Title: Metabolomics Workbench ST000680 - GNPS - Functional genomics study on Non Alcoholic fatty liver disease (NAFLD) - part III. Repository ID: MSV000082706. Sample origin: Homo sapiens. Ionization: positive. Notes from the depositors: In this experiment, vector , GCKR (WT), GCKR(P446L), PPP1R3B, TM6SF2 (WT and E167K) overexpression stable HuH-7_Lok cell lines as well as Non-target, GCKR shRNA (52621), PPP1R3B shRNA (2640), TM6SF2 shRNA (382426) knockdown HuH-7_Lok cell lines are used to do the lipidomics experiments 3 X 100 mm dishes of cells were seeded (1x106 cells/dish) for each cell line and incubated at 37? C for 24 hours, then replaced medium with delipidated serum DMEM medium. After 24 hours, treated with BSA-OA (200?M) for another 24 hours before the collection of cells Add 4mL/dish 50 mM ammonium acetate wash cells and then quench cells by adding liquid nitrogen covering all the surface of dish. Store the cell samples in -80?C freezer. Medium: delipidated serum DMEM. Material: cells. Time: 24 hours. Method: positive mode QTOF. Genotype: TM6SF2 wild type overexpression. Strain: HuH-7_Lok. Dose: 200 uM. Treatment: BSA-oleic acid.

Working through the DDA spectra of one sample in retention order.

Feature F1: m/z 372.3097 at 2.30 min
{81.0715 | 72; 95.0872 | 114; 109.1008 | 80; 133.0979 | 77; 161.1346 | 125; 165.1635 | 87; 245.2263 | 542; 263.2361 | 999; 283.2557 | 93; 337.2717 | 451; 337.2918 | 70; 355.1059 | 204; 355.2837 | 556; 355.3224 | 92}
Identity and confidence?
Lipid MG 18:2 (C21H38O4, [M+NH4]+); chains and positions are not fixed.

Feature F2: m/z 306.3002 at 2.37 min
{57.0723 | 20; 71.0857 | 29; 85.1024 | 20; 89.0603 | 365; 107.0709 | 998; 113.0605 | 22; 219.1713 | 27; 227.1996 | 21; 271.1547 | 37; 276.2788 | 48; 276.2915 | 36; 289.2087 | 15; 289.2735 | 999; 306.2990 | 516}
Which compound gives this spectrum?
Likely formula C17H36O3 ([M+NH4]+, ion C17H40NO3+). Class: Organooxygen compounds.
Ranked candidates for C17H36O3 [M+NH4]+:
2-(2-tridecoxyethoxy)ethanol, CCCCCCCCCCCCCOCCOCCO, p=44%
2-[2-(11-methyldodecoxy)ethoxy]ethanol, CC(C)CCCCCCCCCCOCCOCCO, p=3%
something else, p=53%

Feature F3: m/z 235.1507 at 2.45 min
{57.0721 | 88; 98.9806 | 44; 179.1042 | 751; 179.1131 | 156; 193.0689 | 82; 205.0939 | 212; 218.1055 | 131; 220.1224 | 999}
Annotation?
No confident match or formula.

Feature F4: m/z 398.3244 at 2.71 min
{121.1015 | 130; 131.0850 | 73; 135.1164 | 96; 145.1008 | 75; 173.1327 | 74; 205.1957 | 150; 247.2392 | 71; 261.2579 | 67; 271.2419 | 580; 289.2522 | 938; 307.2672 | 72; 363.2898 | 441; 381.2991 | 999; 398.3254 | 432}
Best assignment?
Ion formula C23H44NO4+; adduct and structure open. Class: Glycerolipids.

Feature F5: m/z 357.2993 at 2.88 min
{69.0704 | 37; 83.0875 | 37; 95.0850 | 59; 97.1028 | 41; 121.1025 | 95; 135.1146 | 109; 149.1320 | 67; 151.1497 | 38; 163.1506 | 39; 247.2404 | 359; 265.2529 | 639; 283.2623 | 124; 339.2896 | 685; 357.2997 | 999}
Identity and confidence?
Lipid MG 18:1 (C21H40O4, [M+H]+); chains and positions are not fixed.

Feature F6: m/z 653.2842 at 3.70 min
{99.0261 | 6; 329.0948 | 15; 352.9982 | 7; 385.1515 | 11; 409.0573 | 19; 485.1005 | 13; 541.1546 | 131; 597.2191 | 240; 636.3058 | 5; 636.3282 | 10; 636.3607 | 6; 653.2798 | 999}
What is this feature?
Formula only (level 4): ion C36H40F3N2O6+; adduct uncertain.

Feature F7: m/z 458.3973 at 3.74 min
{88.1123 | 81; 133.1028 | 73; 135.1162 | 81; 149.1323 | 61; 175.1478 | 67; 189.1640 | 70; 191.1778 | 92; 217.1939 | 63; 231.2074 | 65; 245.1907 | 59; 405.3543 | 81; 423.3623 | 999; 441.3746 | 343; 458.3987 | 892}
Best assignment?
Ion formula C30H52NO2+; adduct and structure open.

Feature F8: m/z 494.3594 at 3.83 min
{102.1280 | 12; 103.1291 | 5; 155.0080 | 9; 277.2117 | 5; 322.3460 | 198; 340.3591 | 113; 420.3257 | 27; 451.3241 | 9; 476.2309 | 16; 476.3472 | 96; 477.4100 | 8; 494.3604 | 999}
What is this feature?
Lipid LPE O-20:1 (C25H52NO6P, [M+H]+); chains and positions are not fixed.

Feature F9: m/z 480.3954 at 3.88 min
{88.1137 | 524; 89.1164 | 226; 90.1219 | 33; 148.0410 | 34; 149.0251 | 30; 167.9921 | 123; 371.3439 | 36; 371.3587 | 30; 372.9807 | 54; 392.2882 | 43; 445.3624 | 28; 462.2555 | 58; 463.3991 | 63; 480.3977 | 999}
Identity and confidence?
No confident match or formula.

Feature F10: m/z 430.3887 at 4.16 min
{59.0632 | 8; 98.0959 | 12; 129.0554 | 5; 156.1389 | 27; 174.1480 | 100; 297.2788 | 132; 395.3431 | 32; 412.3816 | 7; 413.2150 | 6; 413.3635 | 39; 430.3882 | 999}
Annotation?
Ion formula C25H52NO4+; adduct and structure open. Class: Fatty Acyls.

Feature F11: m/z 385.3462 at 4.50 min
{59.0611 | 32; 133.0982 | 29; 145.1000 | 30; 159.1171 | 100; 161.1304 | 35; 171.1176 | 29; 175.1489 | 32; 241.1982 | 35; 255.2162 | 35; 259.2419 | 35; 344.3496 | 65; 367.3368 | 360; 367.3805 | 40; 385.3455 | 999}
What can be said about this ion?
Ion formula C27H45O+; adduct and structure open. Class: Steroids and steroid derivatives.

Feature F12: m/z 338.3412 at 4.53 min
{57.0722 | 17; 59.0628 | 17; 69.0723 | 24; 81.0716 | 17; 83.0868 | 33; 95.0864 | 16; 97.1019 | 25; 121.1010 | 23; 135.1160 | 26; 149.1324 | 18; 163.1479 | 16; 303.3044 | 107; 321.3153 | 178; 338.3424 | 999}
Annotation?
Ion formula C22H44NO+; adduct and structure open.
